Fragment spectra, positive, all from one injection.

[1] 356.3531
other peaks (≤ 25 %)	81.070 [C6H9+], 95.086 [C7H11+], 109.101 [C8H13+], 111.117 [C8H15+], 114.092 [C6H12NO+], 303.304 [C22H39+ (loss of 2 H2O + NH3)]
main peaks (> 25 %)	83.086 [C6H11+], 97.101 [C7H13+], 321.315 [C22H41O+ (loss of H2O + NH3)], 338.342 [C22H44NO+ (loss of H2O)]
Call: The ion is C22H46NO2+. Likely class: Fatty Acyls. Eluted at 18.7 min.

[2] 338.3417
other peaks (≤ 25 %)	81.070 [C6H9+], 109.101 [C8H13+], 111.117 [C8H15+], 121.101 [C9H13+]
main peaks (> 25 %)	83.086 [C6H11+], 95.086 [C7H11+], 97.101 [C7H13+], 303.304, 321.316 [C22H41O+ (loss of NH3)], 338.342 [C22H44NO+ (precursor)]
Call: The ion is C22H44NO+. Eluted at 19.6 min.

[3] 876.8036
other peaks (≤ 25 %)	83.086 [C6H11+], 97.101 [C7H13+], 109.101 [C8H13+], 575.504 [C37H67O4+], 602.523
main peaks (> 25 %)	81.070 [C6H9+], 95.086 [C7H11+], 577.518 [C37H69O4+], 579.531, 603.533 [C39H71O4+]
Call: Level 3: TG 52:2 | C55H102O6 | [M+NH4]+. Sum composition; the individual chains are not resolved. Eluted at 20.4 min.

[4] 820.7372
other peaks (≤ 25 %)	83.086 [C6H11+], 85.102 [C6H13+], 97.101 [C7H13+], 123.117 [C9H15+]
main peaks (> 25 %)	81.070 [C6H9+], 95.086 [C7H11+], 109.101 [C8H13+], 523.472 [C33H63O4+], 547.473 [C35H63O4+], 575.504 [C37H67O4+]
Call: triacylglycerol; TG 48:2; C51H94O6; [M+NH4]+. Eluted at 21.5 min.

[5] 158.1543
other peaks (≤ 25 %)	125.002
main peaks (> 25 %)	102.091 [C5H12NO+ (loss of C4H8)], 158.154 [C9H20NO+ (precursor)]
Call: Ion C9H20NO+, likely [M+H]+ of C9H19NO; structure open. Eluted at 11.8 min.

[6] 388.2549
other peaks (≤ 25 %)	177.112 [C8H17O4+ (*CCOCCOCCOCCO)], 283.177
main peaks (> 25 %)	89.060 [C4H9O2+ (*CCOCCO)], 133.086 [C6H13O3+ (*CCOCCOCCO)], 371.227 [C16H35O9+ (loss of NH3)]
Call: C16H34O9, seen as [M+NH4]+; assigned to Octaethylene glycol, OCCOCCOCCOCCOCCOCCOCCOCCO. Likely class: Organooxygen compounds. Eluted at 6.0 min.
Possible structures for C16H34O9 [M+NH4]+ (probability): 91% Octaethylene glycol, OCCOCCOCCOCCOCCOCCOCCOCCO; 9% not listed

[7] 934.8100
other peaks (≤ 25 %)	83.086 [C6H11+], 97.102 [C7H13+], 109.101 [C8H13+], 121.101 [C9H13+], 135.117 [C10H15+], 155.143 [C10H19O+]
main peaks (> 25 %)	81.070 [C6H9+], 95.086 [C7H11+], 603.537 [C39H71O4+], 635.525 [C39H71O6+]
Call: Ion C57H108NO8+, likely [M+NH4]+ of C57H104O8; structure open. Eluted at 20.9 min.
Possible structures for C57H104O8 [M+NH4]+ (probability): 13% CCCCCCCCC=CCCCCCCCC(=O)OCC(COC(=O)CCCCCCCOC(=O)CCCCCCCCC)OC(=O)CCCCCCCC=CCCCCCCCC (in silico); 87% not listed

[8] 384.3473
other peaks (≤ 25 %)	81.070 [C6H9+], 83.086 [C6H11+], 95.086 [C7H11+], 109.101 [C8H13+], 111.117 [C8H15+], 135.117 [C10H15+], 303.304 [C22H39+ (loss of CH7NO3)]
main peaks (> 25 %)	97.101 [C7H13+], 321.315 [C22H41O+ (loss of CH5NO2)], 338.342 [C22H44NO+ (loss of CH2O2)]
Call: Ion C23H46NO3+, likely [M+H]+ of C23H45NO3; structure open. Eluted at 19.6 min.
Possible structures for C23H45NO3 [M+H]+ (probability): 14% 23-amino-23-oxotricosanoic acid, NC(=O)CCCCCCCCCCCCCCCCCCCCCC(=O)O; 86% not listed

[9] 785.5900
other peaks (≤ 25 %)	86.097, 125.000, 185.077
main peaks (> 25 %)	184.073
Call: No confident match or formula. Eluted at 19.8 min.

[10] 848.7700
other peaks (≤ 25 %)	83.086 [C6H11+], 85.101 [C6H13+], 97.101 [C7H13+], 109.101 [C8H13+], 123.117 [C9H15+], 549.488 [C35H65O4+]
main peaks (> 25 %)	81.070 [C6H9+], 95.086 [C7H11+], 551.503 [C35H67O4+], 575.504 [C37H67O4+]
Call: [M+NH4]+ of TG 50:2, C53H98O6 (rule-based lipid annotation). Sum composition; the individual chains are not resolved. Eluted at 20.5 min.

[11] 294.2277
other peaks (≤ 25 %)	89.970, 117.091 [C6H13O2+], 136.147, 277.202 [C14H29O5+ (loss of NH3)]
main peaks (> 25 %)	87.044 [C4H7O2+], 115.112 [C7H15O+], 173.154 [C10H21O2+]
Call: Ion C14H32NO5+, likely [M+NH4]+ of C14H28O5; structure open. Eluted at 14.2 min.
Possible structures for C14H28O5 [M+NH4]+ (probability): 9% 2-[2-(2-butoxypropoxy)propoxy]propyl formate, CCCCOC(C)COC(C)COC(C)COC=O; 7% CCCCOCC(C)OCC(C)OCC(C)OC=O (in silico); 3% CCCCOCCCOCCCOCCCOC=O (in silico); 3% 2-[2-(2-butan-2-yloxypropoxy)propoxy]propyl formate, CCC(C)OC(C)COC(C)COC(C)COC=O; 78% not listed

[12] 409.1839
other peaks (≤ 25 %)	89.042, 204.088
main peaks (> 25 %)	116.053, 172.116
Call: Unknown. Eluted at 19.7 min.

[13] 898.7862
other peaks (≤ 25 %)	83.086 [C6H11+], 93.070 [C7H9+], 109.101 [C8H13+], 121.101 [C9H13+], 135.117 [C10H15+], 603.534 [C39H71O4+]
main peaks (> 25 %)	81.070 [C6H9+], 95.086 [C7H11+], 599.504 [C39H67O4+], 601.519 [C39H69O4+]
Call: Lipid: TG 54:5 (C57H100O6, [M+NH4]+). Eluted at 20.6 min.

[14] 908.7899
other peaks (≤ 25 %)	83.086 [C6H11+], 97.102 [C7H13+], 109.101 [C8H13+]
main peaks (> 25 %)	81.070 [C6H9+], 95.086 [C7H11+], 155.143, 577.520 [C37H69O4+], 609.509 [C37H69O6+], 635.527 [C39H71O6+], 908.779
Call: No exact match. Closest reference: TG 51:1 ([M+NH4]+ 864.8015), shifted by +43.9898 (+CO2). That gives C55H102O8 ([M+NH4]+). The link is tentative. Eluted at 20.7 min.

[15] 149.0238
other peaks (≤ 25 %)	93.034 [C6H5O+ (loss of C2O2)], 98.913, 104.016, 121.029 [C7H5O2+ (loss of CO)]
main peaks (> 25 %)	149.023 [C8H5O3+ (precursor)]
Call: The ion is C8H5O3+. Eluted at 17.1 min.

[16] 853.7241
other peaks (≤ 25 %)	81.070 [C6H9+], 95.086 [C7H11+], 109.101 [C8H13+], 123.116 [C9H15+], 226.178, 419.834, 575.501 [C35H68NaO4+], 579.523, 597.486 [C37H66NaO4+]
main peaks (> 25 %)	853.725 [C53H98NaO6+ (precursor)]
Call: Ion C53H98NaO6+, likely [M+Na]+ of C53H98O6; structure open. Likely class: Glycerolipids. Eluted at 19.8 min.

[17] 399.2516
other peaks (≤ 25 %)	83.086 [C6H11+], 98.984 [H4O4P+], 125.000 [C2H6O4P+], 143.011 [C2H8O5P+]
main peaks (> 25 %)	101.096 [C6H13O+ (*CCOCCCC)], 199.073 [C6H16O5P+], 299.162 [C12H28O6P+ (*OP(=O)(OCCOCCCC)OCCOCCCC)]
Call: [M+H]+, C18H39O7P, CCCCOCCOP(=O)(OCCOCCCC)OCCOCCCC, Tri(butoxyethyl)phosphate [level 2]. Eluted at 16.9 min.

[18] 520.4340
other peaks (≤ 25 %)	107.049 [C7H7O+], 149.060 [C9H9O2+], 195.066 [C10H11O4+], 213.076, 233.118 [C14H17O3+]
main peaks (> 25 %)	177.055 [C10H9O3+]
Call: Ion C32H58NO4+, likely [M+NH4]+ of C32H54O4; structure open. Eluted at 21.5 min.

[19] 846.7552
main peaks (> 25 %)	81.070 [C6H9+], 95.086 [C7H11+], 97.101 [C7H13+], 109.101 [C8H13+], 121.101 [C9H13+], 547.471 [C35H63O4+], 549.485, 551.505 [C35H67O4+], 573.490 [C37H65O4+], 575.501 [C37H67O4+]
Call: Lipid: TG 50:3 (C53H96O6, [M+NH4]+). Eluted at 20.2 min.

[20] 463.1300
other peaks (≤ 25 %)	91.057 [C4H11S+], 167.056, 227.022, 281.051, 283.031, 285.008 [C12H6F3NO2S+•], 355.072
main peaks (> 25 %)	223.064, 225.043, 299.061 [C16H13NO3S+•]
Call: The ion is C23H22F3N2O3S+. Eluted at 18.3 min.

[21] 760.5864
other peaks (≤ 25 %)	86.097 [C5H12N+], 125.000 [C2H6O4P+], 185.077
main peaks (> 25 %)	184.073 [C5H15NO4P+]
Call: Ion C42H83NO8P+, likely [M+H]+ of C42H82NO8P; structure open. Likely class: Glycerophospholipids. Eluted at 19.9 min.

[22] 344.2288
other peaks (≤ 25 %)	177.112 [C8H17O4+ (*CCOCCOCCOCCO)]
main peaks (> 25 %)	89.060 [C4H9O2+ (*CCOCCO)], 133.086 [C6H13O3+ (*CCOCCOCCO)], 327.201 [C14H31O8+ (loss of NH3)]
Call: C14H30O8, seen as [M+NH4]+; assigned to heptaethylene glycol, OCCOCCOCCOCCOCCOCCOCCO. Likely class: Organooxygen compounds. Eluted at 5.5 min.
Possible structures for C14H30O8 [M+NH4]+ (probability): 96% heptaethylene glycol, OCCOCCOCCOCCOCCOCCOCCO; 4% not listed

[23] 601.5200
other peaks (≤ 25 %)	79.054 [C6H7+], 83.086 [C6H11+], 109.101 [C8H13+], 121.101 [C9H13+], 123.117 [C9H15+], 135.117 [C10H15+], 265.252 [C18H33O+]
main peaks (> 25 %)	81.070 [C6H9+], 95.086 [C7H11+], 601.519 [C39H69O4+ (precursor)]
Call: Ion C39H69O4+, likely [M+H-H2O]+ of C39H70O5; structure open. Likely class: Glycerolipids. Eluted at 20.4 min.

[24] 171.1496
other peaks (≤ 25 %)	83.086 [C6H11+ (loss of C3H8N2O)], 106.963
main peaks (> 25 %)	88.953, 89.071 [C3H9N2O+ (loss of C6H10)], 171.149 [C9H19N2O+ (precursor)]
Call: Ion C9H19N2O+, likely [M+H]+ of C9H18N2O; structure open. Eluted at 15.9 min.
Possible structures for C9H18N2O [M+H]+ (probability): 14% 2-amino-N-cyclohexylpropanamide, CC(N)C(=O)NC1CCCCC1; 6% 1-Cyclohexyl-3-ethylurea, CCNC(=O)NC1CCCCC1; 80% not listed

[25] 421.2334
other peaks (≤ 25 %)	80.948, 90.977, 112.146, 203.044 [C6H13NaO4P+], 208.035, 216.924, 221.055 [C6H15NaO5P+]
main peaks (> 25 %)	146.982 [C2H5NaO4P+], 321.144 [C12H27NaO6P+], 421.233 [C18H39NaO7P+ (precursor)]
Call: Ion C18H39NaO7P+, likely [M+Na]+ of C18H39O7P; structure open. Eluted at 16.8 min.
Possible structures for C18H39O7P [M+Na]+ (probability): 17% Tri(butoxyethyl)phosphate, CCCCOCCOP(=O)(OCCOCCCC)OCCOCCCC; 83% not listed

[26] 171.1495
other peaks (≤ 25 %)	83.086 [C6H11+ (loss of C3H8N2O)], 106.963
main peaks (> 25 %)	88.953, 89.071 [C3H9N2O+ (loss of C6H10)], 171.149 [C9H19N2O+ (precursor)]
Call: Ion C9H19N2O+, likely [M+H]+ of C9H18N2O; structure open. Eluted at 13.7 min.
Possible structures for C9H18N2O [M+H]+ (probability): 14% 2-amino-N-cyclohexylpropanamide, CC(N)C(=O)NC1CCCCC1; 6% 1-Cyclohexyl-3-ethylurea, CCNC(=O)NC1CCCCC1; 80% not listed

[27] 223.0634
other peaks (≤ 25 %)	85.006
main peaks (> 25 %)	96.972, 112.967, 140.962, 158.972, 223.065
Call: Not annotated. Eluted at 19.2 min.

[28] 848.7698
other peaks (≤ 25 %)	83.086 [C6H11+], 85.101 [C6H13+], 97.101 [C7H13+], 109.101 [C8H13+], 123.118 [C9H15+], 263.239
main peaks (> 25 %)	81.070 [C6H9+], 95.086 [C7H11+], 551.504 [C35H67O4+], 575.505 [C37H67O4+]
Call: triacylglycerol; TG 50:2; C53H98O6; [M+NH4]+. Eluted at 19.1 min.

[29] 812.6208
other peaks (≤ 25 %)	86.097 [C5H12N+], 125.000 [C2H6O4P+], 313.273 [C19H37O3+], 551.505 [C35H67O4+]
main peaks (> 25 %)	184.073 [C5H15NO4P+]
Call: phosphatidylcholine; PC 38:3; C46H86NO8P; [M+H]+. Eluted at 19.7 min.

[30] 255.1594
other peaks (≤ 25 %)	109.101 [C8H13+], 135.080 [C9H11O+], 137.096 [C9H13O+], 139.075 [C8H11O2+], 149.132 [C11H17+], 151.148 [C11H19+], 167.143 [C11H19O+ (loss of C3H4O3)], 255.159 [C14H23O4+ (precursor)]
main peaks (> 25 %)	195.138 [C12H19O2+ (loss of C2H4O2)]
Call: The ion is C14H23O4+. Eluted at 12.3 min.

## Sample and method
Instrument: Q-Exactive
Run type: blank
Title: Fusarium - Serratia Interaction
